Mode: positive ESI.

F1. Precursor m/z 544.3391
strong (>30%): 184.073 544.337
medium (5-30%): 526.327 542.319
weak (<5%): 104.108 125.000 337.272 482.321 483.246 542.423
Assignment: Level 3: LPC 20:4 | C28H50NO7P | [M+H]+. Eluted at 1.3 min.
Peaks: 104.108 = C5H14NO+; 184.073 = C5H15NO4P+; 526.327 = C28H49NO6P+ (loss of H2O); 544.337 = C28H51NO7P+ precursor

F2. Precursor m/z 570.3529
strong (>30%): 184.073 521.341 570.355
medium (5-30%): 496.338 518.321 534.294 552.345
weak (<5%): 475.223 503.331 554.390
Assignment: [M+H]+ of LPC 22:5, C30H52NO7P (rule-based lipid annotation). Eluted at 1.5 min.
Peaks: 184.073 = C5H15NO4P+; 518.321 = C26H49NO7P+ (loss of C4H4); 552.345 = C30H51NO6P+ (loss of H2O); 570.355 = C30H53NO7P+ precursor

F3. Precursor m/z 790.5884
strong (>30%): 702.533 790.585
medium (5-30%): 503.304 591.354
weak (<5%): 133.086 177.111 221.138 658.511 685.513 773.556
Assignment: Unknown. Eluted at 1.8 min.

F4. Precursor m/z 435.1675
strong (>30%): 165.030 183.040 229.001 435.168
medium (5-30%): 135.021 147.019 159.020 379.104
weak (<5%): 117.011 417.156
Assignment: Likely formula C19H32O7P2 ([M+H]+, ion C19H33O7P2+). Likely class: Benzene and substituted derivatives. Estimated probability 0.94. Eluted at 1.9 min.
Structure candidates for C19H32O7P2 [M+H]+, most likely first: CC(C)(C)c1ccc(OP2OCC(CO)(COP(O)O)CO2)c(C(C)(C)C)c1 (in silico): 20%; not listed: 80%
Peaks: 135.021 = C4H8O3P+; 159.020 = C6H8O3P+; 165.030 = C5H10O4P+; 229.001 = C5H11O6P2+; 435.168 = C19H33O7P2+ precursor

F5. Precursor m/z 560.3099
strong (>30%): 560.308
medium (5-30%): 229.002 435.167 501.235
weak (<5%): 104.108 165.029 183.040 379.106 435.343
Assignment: Unassigned. Eluted at 2.0 min.

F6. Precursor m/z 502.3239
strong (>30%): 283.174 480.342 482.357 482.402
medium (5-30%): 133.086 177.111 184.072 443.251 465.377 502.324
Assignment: Unassigned. Eluted at 2.0 min.

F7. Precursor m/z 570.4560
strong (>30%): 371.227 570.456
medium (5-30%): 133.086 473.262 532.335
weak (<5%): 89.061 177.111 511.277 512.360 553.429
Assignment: Likely formula C29H60O9 ([M+NH4]+, ion C29H64NO9+). Likely class: Organooxygen compounds. Estimated probability 0.93. Eluted at 2.0 min.
Structure candidates for C29H60O9 [M+NH4]+, most likely first: CCCCCCCCCCCCCOCCOCCOCCOCCOCCOCCOCCOCCO: 25%; CCCCCCCCCCCC(C)OCCOCCOCCOCCOCCOCCOCCOCCO: 8%; CC(C)CCCCCCCCCCOCCOCCOCCOCCOCCOCCOCCOCCO: 4%; not listed: 63%
Peaks: 89.061 = C4H9O2+; 133.086 = C6H13O3+; 177.111 = C8H17O4+; 371.227 = C16H35O9+ (loss of C13H29N); 553.429 = C29H61O9+ (loss of NH3); 570.456 = C29H64NO9+ precursor

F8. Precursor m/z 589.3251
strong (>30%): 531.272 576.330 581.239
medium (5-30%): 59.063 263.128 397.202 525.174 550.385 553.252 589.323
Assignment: No annotation. Eluted at 2.7 min.

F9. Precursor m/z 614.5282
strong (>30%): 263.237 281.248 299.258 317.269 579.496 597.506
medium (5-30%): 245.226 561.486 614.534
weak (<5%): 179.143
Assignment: Ion formula C36H72NO6+; adduct and structure open. Estimated probability 0.95. Eluted at 2.8 min.
Peaks: 245.226 = C18H29+; 263.237 = C18H31O+; 281.248 = C18H33O2+; 299.258 = C18H35O3+; 317.269 = C18H37O4+; 561.486 = C36H65O4+ (loss of 2 H2O + NH3); 579.496 = C36H67O5+ (loss of H2O + NH3); 597.506 = C36H69O6+ (loss of NH3); 614.534 = C36H72NO6+ precursor

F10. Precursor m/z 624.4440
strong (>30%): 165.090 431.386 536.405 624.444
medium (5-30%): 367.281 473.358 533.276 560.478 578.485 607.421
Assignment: Likely formula C35H58O8 ([M+NH4]+, ion C35H62NO8+). Estimated probability 0.93. Eluted at 3.1 min.
Structure candidates for C35H58O8 [M+NH4]+, most likely first: Cc1c(C)c2c(c(C)c1OC1OC(C(=O)O)C(O)C(O)C1O)CCC(C)(CCCC(C)CCCC(C)CCCC(C)C)O2 (in silico): 23%; not listed: 77%
Peaks: 165.090 = C10H13O2+; 431.386 = C29H51O2+ (loss of C6H11NO6); 536.405 = C32H56O6+•; 607.421 = C35H59O8+ (loss of NH3); 624.444 = C35H62NO8+ precursor

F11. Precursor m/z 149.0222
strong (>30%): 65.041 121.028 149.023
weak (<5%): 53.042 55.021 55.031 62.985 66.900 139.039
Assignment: Ion formula C8H5O3+; adduct and structure open. May be an in-source fragment. Estimated probability 1.00. Eluted at 4.0 min.
Peaks: 121.028 = C7H5O2+ (loss of CO); 149.023 = C8H5O3+ precursor

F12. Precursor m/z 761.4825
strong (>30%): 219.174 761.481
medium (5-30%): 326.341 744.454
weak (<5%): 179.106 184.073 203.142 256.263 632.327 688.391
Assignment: Not annotated. Eluted at 4.2 min.

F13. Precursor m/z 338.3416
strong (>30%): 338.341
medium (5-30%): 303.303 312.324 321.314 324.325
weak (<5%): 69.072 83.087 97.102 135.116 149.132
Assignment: Likely formula C22H43NO ([M+H]+, ion C22H44NO+). Estimated probability 0.96. Eluted at 4.5 min.
Peaks: 135.116 = C10H15+; 149.132 = C11H17+ (loss of C11H27NO); 303.303 = C22H39+ (loss of H2O + NH3); 312.324 = C20H42NO+ (loss of C2H2); 321.314 = C22H41O+ (loss of NH3); 324.325 = C21H42NO+ (loss of CH2); 338.341 = C22H44NO+ precursor

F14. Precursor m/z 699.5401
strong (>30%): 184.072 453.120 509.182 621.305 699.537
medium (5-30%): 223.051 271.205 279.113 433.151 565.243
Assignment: Lipid: SM 34:3;O2 (C39H75N2O6P, [M+H]+). Eluted at 4.9 min.
Peaks: 271.205 = C19H27O+; 699.537 = C39H76N2O6P+ precursor

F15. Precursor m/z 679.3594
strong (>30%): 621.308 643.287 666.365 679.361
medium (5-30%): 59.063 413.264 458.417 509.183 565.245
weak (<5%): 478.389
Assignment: Not annotated. Eluted at 5.0 min.

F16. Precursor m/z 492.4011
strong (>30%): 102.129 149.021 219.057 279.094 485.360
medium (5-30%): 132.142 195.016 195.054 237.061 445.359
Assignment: No annotation. Eluted at 5.1 min.

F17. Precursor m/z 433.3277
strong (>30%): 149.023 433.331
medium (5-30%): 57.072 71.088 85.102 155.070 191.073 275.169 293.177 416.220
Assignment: Ion formula C27H45O4+; adduct and structure open. Estimated probability 0.99. Eluted at 5.2 min.
Peaks: 149.023 = C8H5O3+; 155.070 = C8H11O3+; 433.331 = C27H45O4+ precursor

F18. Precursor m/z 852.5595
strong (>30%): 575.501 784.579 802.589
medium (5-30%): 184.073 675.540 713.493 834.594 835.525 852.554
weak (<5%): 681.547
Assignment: Level 4: C43H83NO13P+. Eluted at 5.3 min.
Peaks: 184.073 = C5H15NO4P+; 575.501 = C37H67O4+; 675.540 = C38H75O9+ (loss of C5H8NO4P); 681.547 = C37H77O10+ (loss of C6H6NO3P); 713.493 = C36H74O11P+ (loss of C7H9NO2); 852.554 = C43H83NO13P+ precursor

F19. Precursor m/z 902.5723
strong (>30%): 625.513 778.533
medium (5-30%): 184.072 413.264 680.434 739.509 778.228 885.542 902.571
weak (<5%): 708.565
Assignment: Fragments are those of a phosphatidylinositol. Mass fits PI 38:5, C47H81O13P, as [M+NH4]+. Eluted at 5.4 min.
Peaks: 413.264 = C19H42O7P+; 885.542 = C47H82O13P+ (loss of NH3); 902.571 = C47H85NO13P+ precursor

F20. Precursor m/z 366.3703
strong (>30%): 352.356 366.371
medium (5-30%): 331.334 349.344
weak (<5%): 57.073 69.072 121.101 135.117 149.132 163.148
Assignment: Ion formula C24H48NO+; adduct and structure open. Estimated probability 0.93. Eluted at 5.5 min.
Peaks: 331.334 = C24H43+ (loss of H2O + NH3); 349.344 = C24H45O+ (loss of NH3); 352.356 = C23H46NO+ (loss of CH2); 366.371 = C24H48NO+ precursor

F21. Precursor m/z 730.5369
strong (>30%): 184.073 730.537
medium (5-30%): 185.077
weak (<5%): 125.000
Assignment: Likely formula C40H76NO8P ([M+H]+, ion C40H77NO8P+). Estimated probability 0.94. Eluted at 6.0 min.
Peaks: 184.073 = C5H15NO4P+; 730.537 = C40H77NO8P+ precursor

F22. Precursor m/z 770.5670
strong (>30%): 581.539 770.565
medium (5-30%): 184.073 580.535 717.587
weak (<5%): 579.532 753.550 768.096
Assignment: Level 4: C43H81NO8P+. Eluted at 6.3 min.
Peaks: 184.073 = C5H15NO4P+; 579.532 = C37H71O4+ (loss of C6H10NO4P); 770.565 = C43H81NO8P+ precursor

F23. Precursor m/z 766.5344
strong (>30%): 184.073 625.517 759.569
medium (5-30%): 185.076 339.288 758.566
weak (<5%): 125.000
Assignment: Ion formula C43H77NO8P+; adduct and structure open. Likely class: Glycerophospholipids. Estimated probability 1.00. Eluted at 6.6 min.
Peaks: 184.073 = C5H15NO4P+; 339.288 = C21H39O3+; 625.517 = C41H69O4+ (loss of C2H8NO4P)

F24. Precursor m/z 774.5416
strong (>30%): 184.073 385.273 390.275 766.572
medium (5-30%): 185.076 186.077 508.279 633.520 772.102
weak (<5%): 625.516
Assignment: Ion formula C45H77NO7P+; adduct and structure open. Estimated probability 0.99. Eluted at 6.7 min.
Peaks: 184.073 = C5H15NO4P+; 390.275 = C20H41NO4P+; 508.279 = C27H43NO6P+

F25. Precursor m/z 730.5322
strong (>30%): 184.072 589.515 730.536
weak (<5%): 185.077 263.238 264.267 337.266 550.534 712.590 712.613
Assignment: Ion formula C40H77NO8P+; adduct and structure open. Estimated probability 0.98. Eluted at 6.8 min.
Peaks: 184.072 = C5H15NO4P+; 589.515 = C38H69O4+ (loss of C2H8NO4P); 730.536 = C40H77NO8P+ precursor

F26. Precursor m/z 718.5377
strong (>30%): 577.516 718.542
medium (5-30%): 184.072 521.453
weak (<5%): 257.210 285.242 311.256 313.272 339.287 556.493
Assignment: Ion formula C39H77NO8P+; adduct and structure open. Estimated probability 1.00. Eluted at 6.9 min.
Peaks: 184.072 = C5H15NO4P+; 521.453 = C33H61O4+ (loss of C6H16NO4P); 577.516 = C37H69O4+ (loss of C2H8NO4P); 718.542 = C39H77NO8P+ precursor

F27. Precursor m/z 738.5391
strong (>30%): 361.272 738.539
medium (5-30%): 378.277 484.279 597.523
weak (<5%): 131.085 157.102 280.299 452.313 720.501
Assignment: Likely formula C42H76NO7P ([M+H]+, ion C42H77NO7P+). Estimated probability 0.96. Eluted at 7.0 min.
Peaks: 131.085 = C10H11+; 280.299 = C19H38N+; 361.272 = C23H37O3+; 452.313 = C22H47NO6P+; 484.279 = C25H43NO6P+; 597.523 = C40H69O3+ (loss of C2H8NO4P); 738.539 = C42H77NO7P+ precursor

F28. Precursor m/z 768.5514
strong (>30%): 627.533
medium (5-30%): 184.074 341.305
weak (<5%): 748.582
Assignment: Ion formula C43H79NO8P+; adduct and structure open. Estimated probability 0.99. Eluted at 7.1 min.
Peaks: 184.074 = C5H15NO4P+; 341.305 = C21H41O3+; 627.533 = C41H71O4+ (loss of C2H8NO4P)

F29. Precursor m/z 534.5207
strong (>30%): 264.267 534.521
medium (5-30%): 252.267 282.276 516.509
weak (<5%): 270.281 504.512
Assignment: Ion formula C35H68NO2+; adduct and structure open. Likely class: Sphingolipids. Estimated probability 1.00. Eluted at 7.1 min.
Peaks: 252.267 = C17H34N+; 264.267 = C18H34N+; 534.521 = C35H68NO2+ precursor

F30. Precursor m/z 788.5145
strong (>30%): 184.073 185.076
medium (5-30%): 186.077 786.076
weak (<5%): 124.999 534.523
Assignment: Precursor ion composition C45H75NO8P+; no structure assigned. Eluted at 7.1 min.
Peaks: 184.073 = C5H15NO4P+

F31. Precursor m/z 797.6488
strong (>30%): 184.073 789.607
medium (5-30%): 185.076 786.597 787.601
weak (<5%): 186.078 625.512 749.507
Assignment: Ion formula C46H90N2O6P+; adduct and structure open. Estimated probability 0.93. Eluted at 7.2 min.
Peaks: 184.073 = C5H15NO4P+

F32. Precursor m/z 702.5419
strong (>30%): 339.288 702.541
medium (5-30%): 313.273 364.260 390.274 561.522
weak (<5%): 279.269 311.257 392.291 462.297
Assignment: Ion formula C39H77NO7P+; adduct and structure open. Estimated probability 1.00. Eluted at 7.3 min.
Peaks: 279.269 = C19H35O+; 311.257 = C19H35O3+; 313.273 = C19H37O3+; 339.288 = C21H39O3+; 364.260 = C18H39NO4P+; 390.274 = C20H41NO4P+; 392.291 = C20H43NO4P+; 462.297 = C23H45NO6P+; 561.522 = C37H69O3+ (loss of C2H8NO4P); 702.541 = C39H77NO7P+ precursor

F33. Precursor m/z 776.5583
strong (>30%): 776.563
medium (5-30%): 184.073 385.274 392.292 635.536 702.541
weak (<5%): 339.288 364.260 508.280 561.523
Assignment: Ion formula C45H79NO7P+; adduct and structure open. Estimated probability 1.00. Eluted at 7.3 min.
Peaks: 184.073 = C5H15NO4P+; 339.288 = C21H39O3+; 385.274 = C25H37O3+; 508.280 = C27H43NO6P+; 561.523 = C37H69O3+; 776.563 = C45H79NO7P+ precursor

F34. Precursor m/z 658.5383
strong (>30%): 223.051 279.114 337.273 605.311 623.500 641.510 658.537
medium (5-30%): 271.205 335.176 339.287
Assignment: DG 38:6, C41H68O5, [M+NH4]+; diacylglycerol by its class-specific fragments. Eluted at 7.3 min.
Peaks: 271.205 = C19H27O+; 337.273 = C21H37O3+; 339.287 = C21H39O3+; 623.500 = C41H67O4+ (loss of H2O + NH3); 641.510 = C41H69O5+ (loss of NH3); 658.537 = C41H72NO5+ precursor

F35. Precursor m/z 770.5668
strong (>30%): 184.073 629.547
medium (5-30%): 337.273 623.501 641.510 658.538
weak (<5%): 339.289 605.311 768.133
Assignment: Ion formula C43H81NO8P+; adduct and structure open. Estimated probability 0.97. Eluted at 7.3 min.
Peaks: 184.073 = C5H15NO4P+; 337.273 = C21H37O3+; 629.547 = C41H73O4+ (loss of C2H8NO4P); 658.538 = C41H72NO5+ (loss of C2H9O3P)

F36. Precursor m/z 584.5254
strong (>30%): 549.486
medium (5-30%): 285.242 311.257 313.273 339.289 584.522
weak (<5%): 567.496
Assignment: Likely formula C35H66O5 ([M+NH4]+, ion C35H70NO5+). Likely class: Glycerolipids. Estimated probability 1.00. Eluted at 7.5 min.
Peaks: 285.242 = C17H33O3+; 311.257 = C19H35O3+; 313.273 = C19H37O3+; 339.289 = C21H39O3+; 549.486 = C35H65O4+ (loss of H2O + NH3); 584.522 = C35H70NO5+ precursor

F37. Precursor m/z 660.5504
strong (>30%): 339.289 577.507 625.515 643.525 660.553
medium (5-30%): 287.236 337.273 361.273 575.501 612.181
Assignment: Ion formula C41H74NO5+; adduct and structure open. Estimated probability 1.00. Eluted at 7.6 min.
Peaks: 287.236 = C20H31O+; 337.273 = C21H37O3+; 339.289 = C21H39O3+; 361.273 = C23H37O3+; 575.501 = C37H67O4+ (loss of C4H7NO); 577.507 = C36H67NO4+•; 625.515 = C41H69O4+ (loss of H2O + NH3); 643.525 = C41H71O5+ (loss of NH3); 660.553 = C41H74NO5+ precursor

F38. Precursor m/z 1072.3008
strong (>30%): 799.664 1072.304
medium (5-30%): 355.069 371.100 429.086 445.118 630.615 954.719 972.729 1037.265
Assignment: No annotation. Eluted at 7.7 min.

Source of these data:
This injection: run type: pooled QC
Project: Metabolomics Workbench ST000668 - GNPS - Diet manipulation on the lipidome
